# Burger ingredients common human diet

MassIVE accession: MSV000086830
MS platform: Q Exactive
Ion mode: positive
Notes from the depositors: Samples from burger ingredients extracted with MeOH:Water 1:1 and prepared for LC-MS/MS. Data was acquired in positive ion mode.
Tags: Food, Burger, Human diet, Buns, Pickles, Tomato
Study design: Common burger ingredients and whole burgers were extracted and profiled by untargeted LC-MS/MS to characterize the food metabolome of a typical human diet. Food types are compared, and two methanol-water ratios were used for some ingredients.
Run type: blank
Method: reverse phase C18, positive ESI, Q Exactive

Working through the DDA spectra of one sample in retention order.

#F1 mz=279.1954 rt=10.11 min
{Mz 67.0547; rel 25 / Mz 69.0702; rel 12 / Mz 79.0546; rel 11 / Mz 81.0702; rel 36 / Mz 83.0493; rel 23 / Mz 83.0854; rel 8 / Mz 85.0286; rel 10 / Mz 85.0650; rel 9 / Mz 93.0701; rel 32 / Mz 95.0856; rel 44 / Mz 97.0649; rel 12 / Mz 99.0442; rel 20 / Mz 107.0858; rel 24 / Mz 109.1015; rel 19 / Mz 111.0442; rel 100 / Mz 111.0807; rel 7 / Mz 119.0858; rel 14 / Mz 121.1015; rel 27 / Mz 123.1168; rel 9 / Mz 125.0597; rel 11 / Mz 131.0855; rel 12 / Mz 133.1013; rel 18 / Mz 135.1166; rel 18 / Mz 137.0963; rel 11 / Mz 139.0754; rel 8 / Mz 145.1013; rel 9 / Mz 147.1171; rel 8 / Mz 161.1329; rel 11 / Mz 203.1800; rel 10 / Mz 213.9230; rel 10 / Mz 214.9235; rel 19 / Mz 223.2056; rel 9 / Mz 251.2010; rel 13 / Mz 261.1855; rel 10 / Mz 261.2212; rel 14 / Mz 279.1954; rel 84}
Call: Composition C17H27O3+; not identified further.
Fragment ions: m/z 67.0547 C5H7+ | m/z 69.0702 C5H9+ | m/z 79.0546 C6H7+ | m/z 81.0702 C6H9+ | m/z 83.0493 C5H7O+ | m/z 83.0854 C6H11+ | m/z 85.0286 C4H5O2+ | m/z 85.0650 C5H9O+ | m/z 93.0701 C7H9+ | m/z 95.0856 C7H11+ | m/z 97.0649 C6H9O+ | m/z 99.0442 C5H7O2+ | m/z 107.0858 C8H11+ | m/z 109.1015 C8H13+ | m/z 111.0442 C6H7O2+ | m/z 111.0807 C7H11O+ | m/z 119.0858 C9H11+ | m/z 123.1168 C9H15+ | m/z 125.0597 C7H9O2+ | m/z 131.0855 C10H11+ | m/z 133.1013 C10H13+ | m/z 135.1166 C10H15+ | m/z 137.0963 C9H13O+ | m/z 139.0754 C8H11O2+ | m/z 145.1013 C11H13+ | m/z 147.1171 C11H15+ | m/z 161.1329 C12H17+ | m/z 203.1800 C15H23+ loss of C2H4O3 | m/z 223.2056 C15H27O+ loss of C2O2 | m/z 251.2010 C16H27O2+ loss of CO | m/z 261.1855 C17H25O2+ loss of H2O | m/z 279.1954 precursor

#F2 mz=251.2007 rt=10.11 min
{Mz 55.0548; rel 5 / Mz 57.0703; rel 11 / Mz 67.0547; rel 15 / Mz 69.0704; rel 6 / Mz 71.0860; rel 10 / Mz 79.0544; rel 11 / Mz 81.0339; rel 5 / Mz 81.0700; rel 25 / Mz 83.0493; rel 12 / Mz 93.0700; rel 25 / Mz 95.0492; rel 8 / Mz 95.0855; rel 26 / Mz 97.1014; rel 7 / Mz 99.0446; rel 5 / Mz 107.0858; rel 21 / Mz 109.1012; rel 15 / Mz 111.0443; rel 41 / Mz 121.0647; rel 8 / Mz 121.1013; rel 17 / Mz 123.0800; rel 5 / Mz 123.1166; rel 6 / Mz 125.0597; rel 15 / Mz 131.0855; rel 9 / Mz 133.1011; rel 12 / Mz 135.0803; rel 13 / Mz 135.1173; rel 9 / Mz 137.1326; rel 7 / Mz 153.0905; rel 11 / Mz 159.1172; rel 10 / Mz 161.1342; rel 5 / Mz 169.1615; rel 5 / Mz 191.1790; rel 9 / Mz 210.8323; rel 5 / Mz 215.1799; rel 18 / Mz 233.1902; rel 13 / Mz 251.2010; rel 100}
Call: Composition C16H27O2+; not identified further.
Fragment ions: m/z 55.0548 C4H7+ | m/z 57.0703 C4H9+ | m/z 67.0547 C5H7+ | m/z 69.0704 C5H9+ | m/z 71.0860 C5H11+ | m/z 79.0544 C6H7+ | m/z 81.0339 C5H5O+ | m/z 81.0700 C6H9+ | m/z 83.0493 C5H7O+ | m/z 93.0700 C7H9+ | m/z 95.0492 C6H7O+ | m/z 95.0855 C7H11+ | m/z 97.1014 C7H13+ | m/z 99.0446 C5H7O2+ | m/z 107.0858 C8H11+ | m/z 109.1012 C8H13+ | m/z 111.0443 C6H7O2+ | m/z 121.0647 C8H9O+ | m/z 123.0800 C8H11O+ | m/z 123.1166 C9H15+ | m/z 125.0597 C7H9O2+ | m/z 131.0855 C10H11+ | m/z 133.1011 C10H13+ | m/z 135.0803 C9H11O+ | m/z 135.1173 C10H15+ | m/z 137.1326 C10H17+ | m/z 153.0905 C9H13O2+ loss of C7H14 | m/z 191.1790 C14H23+ loss of C2H4O2 | m/z 215.1799 C16H23+ loss of 2 H2O | m/z 233.1902 C16H25O+ loss of H2O | m/z 251.2010 precursor

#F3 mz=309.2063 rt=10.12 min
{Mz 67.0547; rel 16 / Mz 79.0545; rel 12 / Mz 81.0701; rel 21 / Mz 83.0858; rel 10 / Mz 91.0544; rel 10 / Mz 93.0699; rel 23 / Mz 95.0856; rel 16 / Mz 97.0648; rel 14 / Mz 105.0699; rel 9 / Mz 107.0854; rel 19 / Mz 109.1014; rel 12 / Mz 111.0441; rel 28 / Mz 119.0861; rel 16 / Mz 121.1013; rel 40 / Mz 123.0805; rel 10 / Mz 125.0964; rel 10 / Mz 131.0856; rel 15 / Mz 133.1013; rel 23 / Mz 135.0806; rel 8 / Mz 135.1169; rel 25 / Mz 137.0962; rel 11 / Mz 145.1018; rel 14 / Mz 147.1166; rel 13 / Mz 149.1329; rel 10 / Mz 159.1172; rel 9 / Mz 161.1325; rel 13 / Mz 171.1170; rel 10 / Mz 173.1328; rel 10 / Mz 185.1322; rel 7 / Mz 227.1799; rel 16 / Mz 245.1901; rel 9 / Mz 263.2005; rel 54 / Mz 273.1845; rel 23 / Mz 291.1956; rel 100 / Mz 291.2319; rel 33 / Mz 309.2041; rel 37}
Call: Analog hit: FA 18:2;O3 | [M+H-2H2O]+ | delta +15.9949 | +O. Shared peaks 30, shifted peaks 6. That gives C18H29O4+. Most simply an extra oxygen (hydroxylated or oxidized form), position undetermined. Treat the relationship as a lead only.
Fragment ions: m/z 67.0547 C5H7+ | m/z 79.0545 C6H7+ | m/z 81.0701 C6H9+ | m/z 83.0858 C6H11+ | m/z 91.0544 C7H7+ | m/z 93.0699 C7H9+ | m/z 95.0856 C7H11+ | m/z 97.0648 C6H9O+ | m/z 105.0699 C8H9+ | m/z 107.0854 C8H11+ | m/z 109.1014 C8H13+ | m/z 111.0441 C6H7O2+ | m/z 119.0861 C9H11+ | m/z 123.0805 C8H11O+ | m/z 125.0964 C8H13O+ | m/z 131.0856 C10H11+ | m/z 133.1013 C10H13+ | m/z 135.0806 C9H11O+ | m/z 135.1169 C10H15+ | m/z 137.0962 C9H13O+ | m/z 145.1018 C11H13+ | m/z 147.1166 C11H15+ | m/z 149.1329 C11H17+ | m/z 159.1172 C12H15+ | m/z 161.1325 C12H17+ | m/z 173.1328 C13H17+ | m/z 245.1901 C17H25O+ loss of CH2O2 + H2O | m/z 263.2005 C17H27O2+ loss of CH2O2 | m/z 273.1845 C18H25O2+ loss of 2 H2O | m/z 291.1956 C18H27O3+ loss of H2O | m/z 309.2041 precursor

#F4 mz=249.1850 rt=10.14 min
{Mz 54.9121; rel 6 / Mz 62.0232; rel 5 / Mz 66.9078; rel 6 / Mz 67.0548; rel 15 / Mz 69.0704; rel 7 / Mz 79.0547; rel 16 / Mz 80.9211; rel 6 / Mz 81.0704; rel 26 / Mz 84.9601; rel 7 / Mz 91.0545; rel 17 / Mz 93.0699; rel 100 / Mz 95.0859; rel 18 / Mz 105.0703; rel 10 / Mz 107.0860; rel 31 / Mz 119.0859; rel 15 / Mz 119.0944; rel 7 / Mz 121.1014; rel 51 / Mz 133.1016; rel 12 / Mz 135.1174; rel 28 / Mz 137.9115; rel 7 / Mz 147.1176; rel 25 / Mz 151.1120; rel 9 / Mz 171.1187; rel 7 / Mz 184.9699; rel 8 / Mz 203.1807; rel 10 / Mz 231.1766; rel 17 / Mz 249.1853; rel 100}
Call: Composition C16H25O2+; not identified further.
Fragment ions: m/z 67.0548 C5H7+ | m/z 69.0704 C5H9+ | m/z 79.0547 C6H7+ | m/z 81.0704 C6H9+ | m/z 91.0545 C7H7+ | m/z 93.0699 C7H9+ | m/z 95.0859 C7H11+ | m/z 105.0703 C8H9+ | m/z 107.0860 C8H11+ | m/z 119.0859 C9H11+ | m/z 133.1016 C10H13+ | m/z 135.1174 C10H15+ | m/z 147.1176 C11H15+ | m/z 151.1120 C10H15O+ loss of C6H10O | m/z 203.1807 C15H23+ loss of CH2O2 | m/z 249.1853 precursor

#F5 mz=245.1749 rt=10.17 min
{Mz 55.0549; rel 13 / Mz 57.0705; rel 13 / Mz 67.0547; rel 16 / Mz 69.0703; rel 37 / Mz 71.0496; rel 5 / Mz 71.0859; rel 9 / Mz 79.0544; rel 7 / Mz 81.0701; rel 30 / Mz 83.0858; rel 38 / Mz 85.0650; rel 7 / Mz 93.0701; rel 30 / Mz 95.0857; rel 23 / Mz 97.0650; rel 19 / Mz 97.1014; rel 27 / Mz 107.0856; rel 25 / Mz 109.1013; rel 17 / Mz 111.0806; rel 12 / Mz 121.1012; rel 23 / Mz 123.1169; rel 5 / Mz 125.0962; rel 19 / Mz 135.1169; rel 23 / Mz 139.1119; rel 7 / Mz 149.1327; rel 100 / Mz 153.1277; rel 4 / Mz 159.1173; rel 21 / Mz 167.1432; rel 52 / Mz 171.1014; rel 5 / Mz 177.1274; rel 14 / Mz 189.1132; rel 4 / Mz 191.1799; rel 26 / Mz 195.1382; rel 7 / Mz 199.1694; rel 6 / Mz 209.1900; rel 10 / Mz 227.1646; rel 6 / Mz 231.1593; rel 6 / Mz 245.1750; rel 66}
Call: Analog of Dodecanedioic acid (O=C(O)CCCCCCCCCCC(=O)O); mass difference +14.0157, +CH2. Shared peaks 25, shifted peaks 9. That gives C13H24O4 ([M+H]+). Probably one more CH2 (methylated form or homolog); the site is not known. The scaffold is a hypothesis.
Fragment ions: m/z 55.0549 C4H7+ | m/z 57.0705 C4H9+ | m/z 67.0547 C5H7+ | m/z 69.0703 C5H9+ | m/z 71.0496 C4H7O+ | m/z 71.0859 C5H11+ | m/z 79.0544 C6H7+ | m/z 81.0701 C6H9+ | m/z 83.0858 C6H11+ | m/z 85.0650 C5H9O+ | m/z 93.0701 C7H9+ | m/z 95.0857 C7H11+ | m/z 97.0650 C6H9O+ | m/z 97.1014 C7H13+ | m/z 107.0856 C8H11+ | m/z 109.1013 C8H13+ | m/z 111.0806 C7H11O+ | m/z 123.1169 C9H15+ | m/z 125.0962 C8H13O+ | m/z 135.1169 C10H15+ | m/z 139.1119 C9H15O+ | m/z 149.1327 C11H17+ loss of C2H8O4 | m/z 159.1173 C12H15+ loss of CH10O4 | m/z 167.1432 C11H19O+ loss of C2H6O3 | m/z 177.1274 C12H17O+ loss of CH8O3 | m/z 195.1382 C12H19O2+ loss of CH6O2 | m/z 199.1694 C12H23O2+ loss of CH2O2 | m/z 227.1646 C13H23O3+ loss of H2O | m/z 231.1593 C12H23O4+ loss of CH2 | m/z 245.1750 precursor

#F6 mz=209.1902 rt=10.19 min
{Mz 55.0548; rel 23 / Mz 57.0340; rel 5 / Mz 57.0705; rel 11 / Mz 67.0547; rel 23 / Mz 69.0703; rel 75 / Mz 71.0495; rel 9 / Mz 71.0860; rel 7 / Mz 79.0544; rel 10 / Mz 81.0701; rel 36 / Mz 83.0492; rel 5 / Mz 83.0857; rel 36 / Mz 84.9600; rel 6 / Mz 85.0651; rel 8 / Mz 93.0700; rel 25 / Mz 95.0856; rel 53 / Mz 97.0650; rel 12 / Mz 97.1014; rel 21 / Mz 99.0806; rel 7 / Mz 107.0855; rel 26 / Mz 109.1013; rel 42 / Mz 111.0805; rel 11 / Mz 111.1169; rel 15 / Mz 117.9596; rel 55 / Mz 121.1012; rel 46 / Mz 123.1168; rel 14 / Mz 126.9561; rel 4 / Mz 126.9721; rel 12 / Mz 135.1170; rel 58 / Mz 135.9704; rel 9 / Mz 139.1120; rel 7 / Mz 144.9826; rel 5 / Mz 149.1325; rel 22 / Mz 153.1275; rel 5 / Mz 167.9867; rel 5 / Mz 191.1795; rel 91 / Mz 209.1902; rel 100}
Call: Composition C14H25O+; not identified further. Class: Fatty Acyls.
Fragment ions: m/z 55.0548 C4H7+ | m/z 57.0340 C3H5O+ | m/z 57.0705 C4H9+ | m/z 67.0547 C5H7+ | m/z 69.0703 C5H9+ | m/z 71.0495 C4H7O+ | m/z 71.0860 C5H11+ | m/z 79.0544 C6H7+ | m/z 81.0701 C6H9+ | m/z 83.0492 C5H7O+ | m/z 83.0857 C6H11+ | m/z 85.0651 C5H9O+ | m/z 93.0700 C7H9+ | m/z 95.0856 C7H11+ | m/z 97.0650 C6H9O+ | m/z 97.1014 C7H13+ | m/z 99.0806 C6H11O+ | m/z 107.0855 C8H11+ | m/z 109.1013 C8H13+ | m/z 111.0805 C7H11O+ loss of C7H14 | m/z 111.1169 C8H15+ loss of C6H10O | m/z 123.1168 C9H15+ loss of C5H10O | m/z 135.1170 C10H15+ loss of C4H10O | m/z 139.1120 C9H15O+ loss of C5H10 | m/z 149.1325 C11H17+ loss of C3H8O | m/z 153.1275 C10H17O+ loss of C4H8 | m/z 191.1795 C14H23+ loss of H2O | m/z 209.1902 precursor

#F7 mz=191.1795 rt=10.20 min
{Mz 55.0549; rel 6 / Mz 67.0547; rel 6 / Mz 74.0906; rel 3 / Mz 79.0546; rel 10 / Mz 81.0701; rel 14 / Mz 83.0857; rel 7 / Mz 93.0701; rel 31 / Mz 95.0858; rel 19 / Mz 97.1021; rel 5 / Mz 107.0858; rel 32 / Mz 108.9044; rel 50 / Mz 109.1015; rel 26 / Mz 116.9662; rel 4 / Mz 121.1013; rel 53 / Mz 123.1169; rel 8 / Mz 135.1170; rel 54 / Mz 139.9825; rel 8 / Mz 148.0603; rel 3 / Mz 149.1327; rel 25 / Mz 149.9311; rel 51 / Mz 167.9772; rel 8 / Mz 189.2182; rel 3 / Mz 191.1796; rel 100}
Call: Composition C14H23+; not identified further.
Fragment ions: m/z 55.0549 C4H7+ | m/z 67.0547 C5H7+ | m/z 79.0546 C6H7+ | m/z 81.0701 C6H9+ | m/z 83.0857 C6H11+ | m/z 93.0701 C7H9+ loss of C7H14 | m/z 95.0858 C7H11+ loss of C7H12 | m/z 97.1021 C7H13+ loss of C7H10 | m/z 107.0858 C8H11+ loss of C6H12 | m/z 109.1015 C8H13+ loss of C6H10 | m/z 123.1169 C9H15+ loss of C5H8 | m/z 135.1170 C10H15+ loss of C4H8 | m/z 149.1327 C11H17+ loss of C3H6 | m/z 191.1796 precursor

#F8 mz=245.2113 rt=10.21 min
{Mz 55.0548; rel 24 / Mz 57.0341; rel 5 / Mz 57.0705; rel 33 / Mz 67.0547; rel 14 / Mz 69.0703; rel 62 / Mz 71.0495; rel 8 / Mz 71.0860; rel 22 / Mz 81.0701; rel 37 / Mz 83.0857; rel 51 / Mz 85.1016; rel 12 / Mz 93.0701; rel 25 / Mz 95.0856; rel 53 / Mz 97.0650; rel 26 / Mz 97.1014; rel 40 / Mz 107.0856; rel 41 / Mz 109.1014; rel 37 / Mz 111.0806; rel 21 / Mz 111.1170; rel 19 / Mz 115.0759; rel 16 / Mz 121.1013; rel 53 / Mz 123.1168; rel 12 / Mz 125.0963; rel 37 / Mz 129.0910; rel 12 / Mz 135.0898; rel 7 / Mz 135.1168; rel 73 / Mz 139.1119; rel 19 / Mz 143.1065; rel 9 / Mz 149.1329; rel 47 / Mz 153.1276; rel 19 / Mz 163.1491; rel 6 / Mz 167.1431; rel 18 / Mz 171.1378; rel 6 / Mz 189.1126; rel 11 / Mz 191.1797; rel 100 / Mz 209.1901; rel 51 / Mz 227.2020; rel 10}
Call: C14H29O3+; most likely C14H28O3 as [M+H]+. No structure assigned. Class: Fatty Acyls.
Fragment ions: m/z 55.0548 C4H7+ | m/z 57.0341 C3H5O+ | m/z 57.0705 C4H9+ | m/z 67.0547 C5H7+ | m/z 69.0703 C5H9+ | m/z 71.0495 C4H7O+ | m/z 71.0860 C5H11+ | m/z 81.0701 C6H9+ | m/z 83.0857 C6H11+ | m/z 85.1016 C6H13+ | m/z 93.0701 C7H9+ | m/z 95.0856 C7H11+ | m/z 97.0650 C6H9O+ | m/z 97.1014 C7H13+ | m/z 107.0856 C8H11+ | m/z 109.1014 C8H13+ | m/z 111.0806 C7H11O+ | m/z 111.1170 C8H15+ | m/z 115.0759 C6H11O2+ | m/z 123.1168 C9H15+ | m/z 125.0963 C8H13O+ | m/z 129.0910 C7H13O2+ | m/z 143.1065 C8H15O2+ | m/z 149.1329 C11H17+ loss of C3H12O3 | m/z 163.1491 C12H19+ loss of C2H10O3 | m/z 167.1431 C11H19O+ loss of C3H10O2 | m/z 171.1378 C10H19O2+ loss of C4H10O | m/z 191.1797 C14H23+ loss of 3 H2O | m/z 209.1901 C14H25O+ loss of 2 H2O
Structure candidates for C14H28O3 [M+H]+, most likely first: 0.18 14-hydroxytetradecanoate, O=C(O)CCCCCCCCCCCCCO | 0.06 hydroxytetradecanoate, CCCCCCCCCCCC(O)CC(=O)O | 0.76 something else

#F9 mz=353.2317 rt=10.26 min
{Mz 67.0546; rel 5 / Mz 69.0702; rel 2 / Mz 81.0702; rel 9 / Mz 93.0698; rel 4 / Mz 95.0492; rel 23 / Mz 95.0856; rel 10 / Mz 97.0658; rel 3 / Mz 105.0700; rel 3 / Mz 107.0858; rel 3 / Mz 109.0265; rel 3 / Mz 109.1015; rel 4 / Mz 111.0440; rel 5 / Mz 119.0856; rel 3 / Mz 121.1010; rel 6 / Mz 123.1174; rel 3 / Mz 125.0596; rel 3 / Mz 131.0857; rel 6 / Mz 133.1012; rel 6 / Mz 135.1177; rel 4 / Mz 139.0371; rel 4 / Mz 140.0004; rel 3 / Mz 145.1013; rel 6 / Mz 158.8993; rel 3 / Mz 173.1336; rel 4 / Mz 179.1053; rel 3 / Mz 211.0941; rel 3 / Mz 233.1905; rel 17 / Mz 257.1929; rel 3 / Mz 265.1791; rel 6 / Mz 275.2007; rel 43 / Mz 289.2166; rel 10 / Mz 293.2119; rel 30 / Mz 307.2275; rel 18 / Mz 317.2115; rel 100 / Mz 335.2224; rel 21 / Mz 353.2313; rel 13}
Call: Tentative composition C20H33O5+.
Fragment ions: m/z 67.0546 C5H7+ | m/z 81.0702 C6H9+ | m/z 93.0698 C7H9+ | m/z 95.0492 C6H7O+ | m/z 95.0856 C7H11+ | m/z 109.1015 C8H13+ | m/z 111.0440 C6H7O2+ | m/z 131.0857 C10H11+ | m/z 133.1012 C10H13+ | m/z 145.1013 C11H13+ | m/z 233.1905 C16H25O+ | m/z 275.2007 C18H27O2+ loss of C2H6O3 | m/z 289.2166 C19H29O2+ loss of CH2O2 + H2O | m/z 293.2119 C18H29O3+ loss of C2H4O2 | m/z 307.2275 C19H31O3+ loss of CH2O2 | m/z 317.2115 C20H29O3+ loss of 2 H2O | m/z 335.2224 C20H31O4+ loss of H2O | m/z 353.2313 precursor

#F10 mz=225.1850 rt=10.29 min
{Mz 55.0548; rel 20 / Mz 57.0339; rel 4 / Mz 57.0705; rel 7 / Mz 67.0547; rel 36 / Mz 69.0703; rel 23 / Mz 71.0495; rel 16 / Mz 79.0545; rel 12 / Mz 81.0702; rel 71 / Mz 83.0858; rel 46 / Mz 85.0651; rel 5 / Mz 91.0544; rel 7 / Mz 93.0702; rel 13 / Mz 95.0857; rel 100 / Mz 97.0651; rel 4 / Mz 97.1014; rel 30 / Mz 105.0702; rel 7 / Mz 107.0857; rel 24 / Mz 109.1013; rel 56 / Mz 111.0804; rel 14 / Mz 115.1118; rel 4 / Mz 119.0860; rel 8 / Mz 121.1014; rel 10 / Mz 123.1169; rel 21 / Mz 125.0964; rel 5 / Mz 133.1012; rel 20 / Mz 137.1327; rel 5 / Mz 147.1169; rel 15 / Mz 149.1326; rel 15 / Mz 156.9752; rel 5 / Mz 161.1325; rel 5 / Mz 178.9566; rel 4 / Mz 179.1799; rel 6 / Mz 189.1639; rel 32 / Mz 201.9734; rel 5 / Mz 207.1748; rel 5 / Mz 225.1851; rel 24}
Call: Composition C14H25O2+; not identified further.
Fragment ions: m/z 55.0548 C4H7+ | m/z 57.0705 C4H9+ | m/z 67.0547 C5H7+ | m/z 69.0703 C5H9+ | m/z 71.0495 C4H7O+ | m/z 79.0545 C6H7+ | m/z 81.0702 C6H9+ | m/z 83.0858 C6H11+ | m/z 85.0651 C5H9O+ | m/z 91.0544 C7H7+ | m/z 93.0702 C7H9+ | m/z 95.0857 C7H11+ | m/z 97.1014 C7H13+ | m/z 105.0702 C8H9+ | m/z 107.0857 C8H11+ | m/z 109.1013 C8H13+ | m/z 111.0804 C7H11O+ | m/z 119.0860 C9H11+ | m/z 123.1169 C9H15+ | m/z 125.0964 C8H13O+ | m/z 137.1327 C10H17+ loss of C4H8O2 | m/z 147.1169 C11H15+ loss of C3H10O2 | m/z 149.1326 C11H17+ loss of C3H8O2 | m/z 161.1325 C12H17+ loss of C2H8O2 | m/z 179.1799 C13H23+ loss of CH2O2 | m/z 189.1639 C14H21+ loss of 2 H2O | m/z 207.1748 C14H23O+ loss of H2O | m/z 225.1851 precursor

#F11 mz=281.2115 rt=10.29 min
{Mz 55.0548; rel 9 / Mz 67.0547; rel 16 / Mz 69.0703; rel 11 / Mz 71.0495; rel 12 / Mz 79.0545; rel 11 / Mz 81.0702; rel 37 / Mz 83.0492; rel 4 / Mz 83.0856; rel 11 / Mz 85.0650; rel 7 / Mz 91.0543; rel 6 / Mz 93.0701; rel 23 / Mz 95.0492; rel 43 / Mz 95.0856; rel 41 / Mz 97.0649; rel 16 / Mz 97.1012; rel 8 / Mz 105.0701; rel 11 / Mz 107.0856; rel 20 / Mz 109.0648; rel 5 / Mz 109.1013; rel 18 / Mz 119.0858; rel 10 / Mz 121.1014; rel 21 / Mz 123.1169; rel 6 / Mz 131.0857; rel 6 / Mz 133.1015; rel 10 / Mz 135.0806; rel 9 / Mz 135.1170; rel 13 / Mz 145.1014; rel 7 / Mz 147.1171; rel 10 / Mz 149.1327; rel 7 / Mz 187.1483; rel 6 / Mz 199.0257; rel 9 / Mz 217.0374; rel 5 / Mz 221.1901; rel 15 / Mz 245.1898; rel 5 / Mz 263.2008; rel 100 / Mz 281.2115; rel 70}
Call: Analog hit: FA 18:2;O3 | [M+H-2H2O]+ | delta -12.0000 | -C. 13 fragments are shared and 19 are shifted. Ion formula C17H29O3+. The formula is firmer than the structure.
Fragment ions: m/z 55.0548 C4H7+ | m/z 67.0547 C5H7+ | m/z 69.0703 C5H9+ | m/z 79.0545 C6H7+ | m/z 81.0702 C6H9+ | m/z 83.0492 C5H7O+ | m/z 83.0856 C6H11+ | m/z 85.0650 C5H9O+ | m/z 91.0543 C7H7+ | m/z 93.0701 C7H9+ | m/z 95.0492 C6H7O+ | m/z 95.0856 C7H11+ | m/z 97.0649 C6H9O+ | m/z 97.1012 C7H13+ | m/z 105.0701 C8H9+ | m/z 107.0856 C8H11+ | m/z 109.0648 C7H9O+ | m/z 109.1013 C8H13+ | m/z 119.0858 C9H11+ | m/z 123.1169 C9H15+ | m/z 131.0857 C10H11+ | m/z 133.1015 C10H13+ | m/z 135.0806 C9H11O+ | m/z 135.1170 C10H15+ | m/z 145.1014 C11H13+ | m/z 147.1171 C11H15+ | m/z 149.1327 C11H17+ | m/z 245.1898 C17H25O+ loss of 2 H2O | m/z 263.2008 C17H27O2+ loss of H2O | m/z 281.2115 precursor

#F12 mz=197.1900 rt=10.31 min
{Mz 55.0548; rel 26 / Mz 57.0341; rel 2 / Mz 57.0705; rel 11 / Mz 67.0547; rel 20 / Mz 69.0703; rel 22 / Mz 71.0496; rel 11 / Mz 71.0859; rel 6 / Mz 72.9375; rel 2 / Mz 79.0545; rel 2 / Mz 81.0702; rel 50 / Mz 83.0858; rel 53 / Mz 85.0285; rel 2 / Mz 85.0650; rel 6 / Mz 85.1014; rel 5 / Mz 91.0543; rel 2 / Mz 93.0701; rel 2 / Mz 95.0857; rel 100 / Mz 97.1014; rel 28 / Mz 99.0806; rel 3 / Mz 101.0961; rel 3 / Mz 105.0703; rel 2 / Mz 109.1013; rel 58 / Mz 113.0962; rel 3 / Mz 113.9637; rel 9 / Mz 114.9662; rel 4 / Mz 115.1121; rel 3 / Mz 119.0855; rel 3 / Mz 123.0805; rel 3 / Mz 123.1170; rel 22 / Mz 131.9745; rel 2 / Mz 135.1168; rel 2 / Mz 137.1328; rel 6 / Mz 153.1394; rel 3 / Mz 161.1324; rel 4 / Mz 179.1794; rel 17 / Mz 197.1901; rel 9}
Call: Composition C13H25O+; not identified further.
Fragment ions: m/z 55.0548 C4H7+ | m/z 57.0705 C4H9+ | m/z 67.0547 C5H7+ | m/z 69.0703 C5H9+ | m/z 71.0496 C4H7O+ | m/z 71.0859 C5H11+ | m/z 81.0702 C6H9+ | m/z 83.0858 C6H11+ | m/z 85.0650 C5H9O+ | m/z 85.1014 C6H13+ | m/z 95.0857 C7H11+ | m/z 97.1014 C7H13+ | m/z 109.1013 C8H13+ loss of C5H12O | m/z 123.1170 C9H15+ loss of C4H10O | m/z 137.1328 C10H17+ loss of C3H8O | m/z 179.1794 C13H23+ loss of H2O | m/z 197.1901 precursor

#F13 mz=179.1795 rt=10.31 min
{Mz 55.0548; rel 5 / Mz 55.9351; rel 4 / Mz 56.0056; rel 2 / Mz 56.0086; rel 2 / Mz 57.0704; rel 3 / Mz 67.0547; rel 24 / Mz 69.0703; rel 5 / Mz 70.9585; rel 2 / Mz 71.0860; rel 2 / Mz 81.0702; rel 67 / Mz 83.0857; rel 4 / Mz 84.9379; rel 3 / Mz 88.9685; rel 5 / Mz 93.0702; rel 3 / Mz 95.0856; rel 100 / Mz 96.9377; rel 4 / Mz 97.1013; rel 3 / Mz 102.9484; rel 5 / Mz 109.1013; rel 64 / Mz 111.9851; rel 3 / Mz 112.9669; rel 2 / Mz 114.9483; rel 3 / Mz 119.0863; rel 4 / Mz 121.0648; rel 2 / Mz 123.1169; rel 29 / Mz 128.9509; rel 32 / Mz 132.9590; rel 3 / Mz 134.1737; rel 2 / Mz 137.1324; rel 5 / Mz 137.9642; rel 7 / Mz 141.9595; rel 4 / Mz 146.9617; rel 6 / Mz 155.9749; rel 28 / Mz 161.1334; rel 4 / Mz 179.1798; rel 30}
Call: Composition C13H23+; not identified further.
Fragment ions: m/z 55.0548 C4H7+ | m/z 67.0547 C5H7+ | m/z 69.0703 C5H9+ | m/z 81.0702 C6H9+ loss of C7H14 | m/z 95.0856 C7H11+ loss of C6H12 | m/z 109.1013 C8H13+ loss of C5H10 | m/z 123.1169 C9H15+ loss of C4H8 | m/z 137.1324 C10H17+ loss of C3H6 | m/z 179.1798 precursor

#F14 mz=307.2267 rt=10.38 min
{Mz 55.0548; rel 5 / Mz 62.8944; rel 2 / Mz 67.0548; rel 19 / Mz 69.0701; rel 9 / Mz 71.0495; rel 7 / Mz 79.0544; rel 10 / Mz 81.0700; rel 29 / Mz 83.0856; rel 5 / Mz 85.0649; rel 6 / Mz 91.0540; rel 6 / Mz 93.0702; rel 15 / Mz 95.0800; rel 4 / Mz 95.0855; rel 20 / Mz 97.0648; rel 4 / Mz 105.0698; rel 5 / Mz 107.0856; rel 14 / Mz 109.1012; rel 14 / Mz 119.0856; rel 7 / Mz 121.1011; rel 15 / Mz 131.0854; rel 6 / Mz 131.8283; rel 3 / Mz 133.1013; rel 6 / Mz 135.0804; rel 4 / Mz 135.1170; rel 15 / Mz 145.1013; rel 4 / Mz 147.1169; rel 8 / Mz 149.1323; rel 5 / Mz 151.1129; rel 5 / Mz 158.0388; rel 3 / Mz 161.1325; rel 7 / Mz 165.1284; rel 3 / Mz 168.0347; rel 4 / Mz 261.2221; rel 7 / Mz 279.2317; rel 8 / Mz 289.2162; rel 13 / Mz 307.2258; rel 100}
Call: Composition C19H31O3+; not identified further.
Fragment ions: m/z 55.0548 C4H7+ | m/z 67.0548 C5H7+ | m/z 69.0701 C5H9+ | m/z 71.0495 C4H7O+ | m/z 79.0544 C6H7+ | m/z 81.0700 C6H9+ | m/z 83.0856 C6H11+ | m/z 85.0649 C5H9O+ | m/z 91.0540 C7H7+ | m/z 93.0702 C7H9+ | m/z 95.0855 C7H11+ | m/z 97.0648 C6H9O+ | m/z 105.0698 C8H9+ | m/z 107.0856 C8H11+ | m/z 109.1012 C8H13+ | m/z 119.0856 C9H11+ | m/z 131.0854 C10H11+ | m/z 133.1013 C10H13+ | m/z 135.0804 C9H11O+ | m/z 135.1170 C10H15+ | m/z 145.1013 C11H13+ | m/z 147.1169 C11H15+ | m/z 149.1323 C11H17+ | m/z 151.1129 C10H15O+ | m/z 161.1325 C12H17+ | m/z 165.1284 C11H17O+ | m/z 261.2221 C18H29O+ loss of CH2O2 | m/z 279.2317 C18H31O2+ loss of CO | m/z 289.2162 C19H29O2+ loss of H2O | m/z 307.2258 precursor

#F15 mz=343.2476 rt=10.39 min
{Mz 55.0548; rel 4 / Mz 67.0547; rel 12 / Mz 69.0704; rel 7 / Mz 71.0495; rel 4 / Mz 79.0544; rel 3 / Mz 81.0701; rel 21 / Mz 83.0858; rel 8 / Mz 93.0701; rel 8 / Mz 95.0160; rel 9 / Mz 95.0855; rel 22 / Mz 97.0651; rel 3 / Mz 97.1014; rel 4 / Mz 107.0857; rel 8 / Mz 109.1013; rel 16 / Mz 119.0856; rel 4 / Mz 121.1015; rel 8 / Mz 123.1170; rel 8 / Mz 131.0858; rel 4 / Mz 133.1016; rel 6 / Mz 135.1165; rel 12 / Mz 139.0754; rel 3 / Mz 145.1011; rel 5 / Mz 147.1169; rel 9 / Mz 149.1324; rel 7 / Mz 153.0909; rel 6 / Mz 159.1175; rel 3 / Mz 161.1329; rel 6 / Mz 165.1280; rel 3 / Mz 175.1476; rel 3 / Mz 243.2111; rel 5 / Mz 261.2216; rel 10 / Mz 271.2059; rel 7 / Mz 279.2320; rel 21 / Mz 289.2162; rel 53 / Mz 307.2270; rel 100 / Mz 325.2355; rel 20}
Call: C19H35O5+; most likely C19H34O5 as [M+H]+. No structure assigned.
Fragment ions: m/z 67.0547 C5H7+ | m/z 69.0704 C5H9+ | m/z 81.0701 C6H9+ | m/z 83.0858 C6H11+ | m/z 93.0701 C7H9+ | m/z 95.0855 C7H11+ | m/z 97.1014 C7H13+ | m/z 107.0857 C8H11+ | m/z 109.1013 C8H13+ | m/z 123.1170 C9H15+ | m/z 131.0858 C10H11+ | m/z 133.1016 C10H13+ | m/z 135.1165 C10H15+ | m/z 145.1011 C11H13+ | m/z 147.1169 C11H15+ | m/z 149.1324 C11H17+ | m/z 153.0909 C9H13O2+ | m/z 161.1329 C12H17+ | m/z 243.2111 C18H27+ | m/z 261.2216 C18H29O+ loss of CH6O4 | m/z 271.2059 C19H27O+ loss of H8O4 | m/z 279.2320 C18H31O2+ loss of CH2O2 + H2O | m/z 289.2162 C19H29O2+ loss of 3 H2O | m/z 307.2270 C19H31O3+ loss of 2 H2O
Structure candidates for C19H34O5 [M+H]+, most likely first: 0.07 8-oxononadecanedioic acid, O=C(O)CCCCCCCCCCC(=O)CCCCCCC(=O)O | 0.07 10-oxononadecanedioic acid, O=C(O)CCCCCCCCC(=O)CCCCCCCCC(=O)O (in silico) | 0.03 2,2,14,14-tetramethyl-8-oxopentadecanedioic acid, CC(C)(CCCCCC(=O)CCCCCC(C)(C)C(=O)O)C(=O)O | 0.83 something else

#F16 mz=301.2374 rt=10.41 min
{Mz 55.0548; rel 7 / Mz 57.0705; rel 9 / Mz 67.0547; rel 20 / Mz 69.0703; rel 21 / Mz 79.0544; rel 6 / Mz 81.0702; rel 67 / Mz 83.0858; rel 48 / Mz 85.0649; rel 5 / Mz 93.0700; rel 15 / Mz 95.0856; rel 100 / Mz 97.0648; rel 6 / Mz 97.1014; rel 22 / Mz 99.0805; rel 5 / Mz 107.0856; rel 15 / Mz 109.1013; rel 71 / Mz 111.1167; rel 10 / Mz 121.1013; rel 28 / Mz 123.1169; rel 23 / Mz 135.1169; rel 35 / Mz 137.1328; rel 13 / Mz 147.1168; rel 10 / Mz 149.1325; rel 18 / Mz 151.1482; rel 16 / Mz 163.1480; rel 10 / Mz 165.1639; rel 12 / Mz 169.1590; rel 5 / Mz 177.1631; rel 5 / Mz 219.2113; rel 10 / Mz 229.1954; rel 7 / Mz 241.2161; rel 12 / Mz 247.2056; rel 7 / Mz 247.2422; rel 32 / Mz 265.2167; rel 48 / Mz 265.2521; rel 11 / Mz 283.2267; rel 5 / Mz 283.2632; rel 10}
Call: C17H33O4+; most likely C17H32O4 as [M+H]+. No structure assigned. Class: Fatty Acyls.
Fragment ions: m/z 55.0548 C4H7+ | m/z 57.0705 C4H9+ | m/z 67.0547 C5H7+ | m/z 69.0703 C5H9+ | m/z 79.0544 C6H7+ | m/z 81.0702 C6H9+ | m/z 83.0858 C6H11+ | m/z 85.0649 C5H9O+ | m/z 93.0700 C7H9+ | m/z 95.0856 C7H11+ | m/z 97.0648 C6H9O+ | m/z 97.1014 C7H13+ | m/z 99.0805 C6H11O+ | m/z 107.0856 C8H11+ | m/z 109.1013 C8H13+ | m/z 111.1167 C8H15+ | m/z 123.1169 C9H15+ | m/z 135.1169 C10H15+ | m/z 137.1328 C10H17+ | m/z 147.1168 C11H15+ | m/z 149.1325 C11H17+ | m/z 151.1482 C11H19+ | m/z 163.1480 C12H19+ | m/z 165.1639 C12H21+ | m/z 169.1590 C11H21O+ | m/z 219.2113 C16H27+ loss of CH6O4 | m/z 229.1954 C17H25+ loss of H8O4 | m/z 241.2161 C15H29O2+ loss of C2H4O2 | m/z 247.2056 C17H27O+ loss of 3 H2O | m/z 265.2167 C17H29O2+ loss of 2 H2O | m/z 283.2267 C17H31O3+ loss of H2O
Structure candidates for C17H32O4 [M+H]+, most likely first: 0.27 Heptadecanedioic acid, O=C(O)CCCCCCCCCCCCCCCC(=O)O | 0.73 something else

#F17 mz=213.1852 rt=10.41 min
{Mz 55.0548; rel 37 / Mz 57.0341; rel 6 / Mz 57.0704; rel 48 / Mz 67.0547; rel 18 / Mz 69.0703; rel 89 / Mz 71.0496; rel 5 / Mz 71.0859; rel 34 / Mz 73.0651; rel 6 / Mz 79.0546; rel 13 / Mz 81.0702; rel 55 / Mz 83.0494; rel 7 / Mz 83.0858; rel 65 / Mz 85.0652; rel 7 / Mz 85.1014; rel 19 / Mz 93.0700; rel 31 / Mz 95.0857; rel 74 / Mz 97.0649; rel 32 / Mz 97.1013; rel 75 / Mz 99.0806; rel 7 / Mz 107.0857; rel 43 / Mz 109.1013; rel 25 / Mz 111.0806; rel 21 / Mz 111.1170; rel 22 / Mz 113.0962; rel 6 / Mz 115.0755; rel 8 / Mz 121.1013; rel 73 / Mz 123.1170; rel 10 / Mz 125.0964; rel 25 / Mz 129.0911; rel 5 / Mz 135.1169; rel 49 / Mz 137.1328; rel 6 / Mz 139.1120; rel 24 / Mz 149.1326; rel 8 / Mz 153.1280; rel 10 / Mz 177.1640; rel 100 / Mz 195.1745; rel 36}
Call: Composition C13H25O2+; not identified further.
Fragment ions: m/z 55.0548 C4H7+ | m/z 57.0341 C3H5O+ | m/z 57.0704 C4H9+ | m/z 67.0547 C5H7+ | m/z 69.0703 C5H9+ | m/z 71.0496 C4H7O+ | m/z 71.0859 C5H11+ | m/z 73.0651 C4H9O+ | m/z 79.0546 C6H7+ | m/z 81.0702 C6H9+ | m/z 83.0494 C5H7O+ | m/z 83.0858 C6H11+ | m/z 85.0652 C5H9O+ | m/z 85.1014 C6H13+ | m/z 93.0700 C7H9+ | m/z 95.0857 C7H11+ | m/z 97.0649 C6H9O+ | m/z 97.1013 C7H13+ | m/z 99.0806 C6H11O+ | m/z 107.0857 C8H11+ | m/z 109.1013 C8H13+ | m/z 111.0806 C7H11O+ | m/z 111.1170 C8H15+ | m/z 113.0962 C7H13O+ | m/z 115.0755 C6H11O2+ loss of C7H14 | m/z 123.1170 C9H15+ loss of C4H10O2 | m/z 125.0964 C8H13O+ loss of C5H12O | m/z 129.0911 C7H13O2+ loss of C6H12 | m/z 135.1169 C10H15+ loss of C3H10O2 | m/z 137.1328 C10H17+ loss of C3H8O2 | m/z 139.1120 C9H15O+ loss of C4H10O | m/z 149.1326 C11H17+ loss of C2H8O2 | m/z 153.1280 C10H17O+ loss of C3H8O | m/z 177.1640 C13H21+ loss of 2 H2O | m/z 195.1745 C13H23O+ loss of H2O
Structure candidates, most likely first: 0.04 13-Hydroxytridecanoic acid, O=C(O)CCCCCCCCCCCCO as [M+H-H2O]+ | 0.04 delta-Tridecalactone, CCCCCCCCC1CCCC(=O)O1 as [M+H]+ | 0.03 8-hydroxytridecanoic acid, CCCCCC(O)CCCCCCC(=O)O as [M+H-H2O]+ | 0.89 something else

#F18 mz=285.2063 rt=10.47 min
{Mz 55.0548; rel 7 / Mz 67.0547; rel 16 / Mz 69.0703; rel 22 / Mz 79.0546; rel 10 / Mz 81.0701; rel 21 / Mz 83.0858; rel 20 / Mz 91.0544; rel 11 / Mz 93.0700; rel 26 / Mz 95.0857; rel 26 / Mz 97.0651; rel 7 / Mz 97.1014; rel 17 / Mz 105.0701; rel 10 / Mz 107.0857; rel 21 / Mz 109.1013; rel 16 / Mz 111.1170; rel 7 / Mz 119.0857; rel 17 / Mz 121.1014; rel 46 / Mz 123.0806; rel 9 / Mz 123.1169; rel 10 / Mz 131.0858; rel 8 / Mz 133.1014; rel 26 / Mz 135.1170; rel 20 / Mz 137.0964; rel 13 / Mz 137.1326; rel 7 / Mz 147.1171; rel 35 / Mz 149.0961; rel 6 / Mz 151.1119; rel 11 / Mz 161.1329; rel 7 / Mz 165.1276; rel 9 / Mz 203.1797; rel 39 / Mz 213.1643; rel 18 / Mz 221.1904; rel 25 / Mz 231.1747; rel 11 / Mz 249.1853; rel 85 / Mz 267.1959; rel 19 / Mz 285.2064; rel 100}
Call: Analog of Nephromopsic acid (CCCCCCCCCCCCCC1OC(=O)C(C)C1C(=O)O); mass difference -42.0470, -C3H6. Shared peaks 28, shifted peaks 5. Formula C16H28O4, [M+H]+. Probably C3H6 fewer (shorter chain); the site is not known. The scaffold is a hypothesis.
Fragment ions: m/z 55.0548 C4H7+ | m/z 67.0547 C5H7+ | m/z 69.0703 C5H9+ | m/z 79.0546 C6H7+ | m/z 81.0701 C6H9+ | m/z 83.0858 C6H11+ | m/z 91.0544 C7H7+ | m/z 93.0700 C7H9+ | m/z 95.0857 C7H11+ | m/z 97.0651 C6H9O+ | m/z 97.1014 C7H13+ | m/z 105.0701 C8H9+ | m/z 107.0857 C8H11+ | m/z 109.1013 C8H13+ | m/z 111.1170 C8H15+ | m/z 119.0857 C9H11+ | m/z 123.0806 C8H11O+ | m/z 123.1169 C9H15+ | m/z 133.1014 C10H13+ | m/z 135.1170 C10H15+ | m/z 137.0964 C9H13O+ | m/z 137.1326 C10H17+ | m/z 147.1171 C11H15+ | m/z 203.1797 C15H23+ loss of CH6O4 | m/z 221.1904 C15H25O+ loss of CH2O2 + H2O | m/z 231.1747 C16H23O+ loss of 3 H2O | m/z 249.1853 C16H25O2+ loss of 2 H2O | m/z 267.1959 C16H27O3+ loss of H2O | m/z 285.2064 precursor
